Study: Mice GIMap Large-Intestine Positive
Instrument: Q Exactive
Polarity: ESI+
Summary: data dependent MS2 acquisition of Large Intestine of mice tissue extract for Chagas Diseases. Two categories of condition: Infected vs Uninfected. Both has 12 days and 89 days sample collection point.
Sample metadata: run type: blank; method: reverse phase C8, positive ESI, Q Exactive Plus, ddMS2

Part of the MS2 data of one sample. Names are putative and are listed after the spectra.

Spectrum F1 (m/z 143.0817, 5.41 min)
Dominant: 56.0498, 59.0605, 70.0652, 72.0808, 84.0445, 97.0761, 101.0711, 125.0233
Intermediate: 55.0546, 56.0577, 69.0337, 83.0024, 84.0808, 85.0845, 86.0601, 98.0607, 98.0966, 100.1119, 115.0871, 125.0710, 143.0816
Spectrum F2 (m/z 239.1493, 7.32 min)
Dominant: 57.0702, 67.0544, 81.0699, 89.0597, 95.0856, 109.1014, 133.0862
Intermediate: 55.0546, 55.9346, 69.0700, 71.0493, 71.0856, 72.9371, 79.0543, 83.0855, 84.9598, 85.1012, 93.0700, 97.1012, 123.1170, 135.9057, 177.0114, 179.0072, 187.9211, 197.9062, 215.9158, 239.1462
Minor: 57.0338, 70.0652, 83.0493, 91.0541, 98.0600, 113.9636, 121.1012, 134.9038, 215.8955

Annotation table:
F1 (143.0817): The ion is C6H11N2O2+.
Peak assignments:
  m/z 55.0546 C4H7+ loss of C2H4N2O2
  m/z 56.0498 C3H6N+ loss of C3H5NO2
  m/z 59.0605 C2H7N2+ loss of C4H4O2
  m/z 69.0337 C4H5O+ loss of C2H6N2O
  m/z 70.0652 C4H8N+ loss of C2H3NO2
  m/z 72.0808 C4H10N+ loss of C2HNO2
  m/z 84.0445 C4H6NO+ loss of C2H5NO
  m/z 84.0808 C5H10N+ loss of CHNO2
  m/z 86.0601 C4H8NO+ loss of C2H3NO
  m/z 97.0761 C5H9N2+ loss of CH2O2
  m/z 98.0607 C5H8NO+ loss of CH3NO
  m/z 101.0711 C4H9N2O+ loss of C2H2O
  m/z 115.0871 C5H11N2O+ loss of CO
  m/z 125.0710 C6H9N2O+ loss of H2O
  m/z 143.0816 C6H11N2O2+ precursor
F2 (239.1493): The ion is C10H23O6+.
Peak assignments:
  m/z 55.0546 C4H7+
  m/z 57.0702 C4H9+
  m/z 67.0544 C5H7+
  m/z 69.0700 C5H9+
  m/z 71.0493 C4H7O+
  m/z 71.0856 C5H11+
  m/z 79.0543 C6H7+
  m/z 81.0699 C6H9+
  m/z 83.0855 C6H11+
  m/z 85.1012 C6H13+
  m/z 89.0597 C4H9O2+
  m/z 91.0541 C7H7+
  m/z 93.0700 C7H9+
  m/z 95.0856 C7H11+
  m/z 97.1012 C7H13+
  m/z 109.1014 C8H13+
  m/z 123.1170 C9H15+
  m/z 133.0862 C6H13O3+
  m/z 239.1462 C10H23O6+ precursor
Candidates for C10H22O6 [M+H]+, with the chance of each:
  pentaethylene glycol, OCCOCCOCCOCCOCCO: 0.30
  something else: 0.70
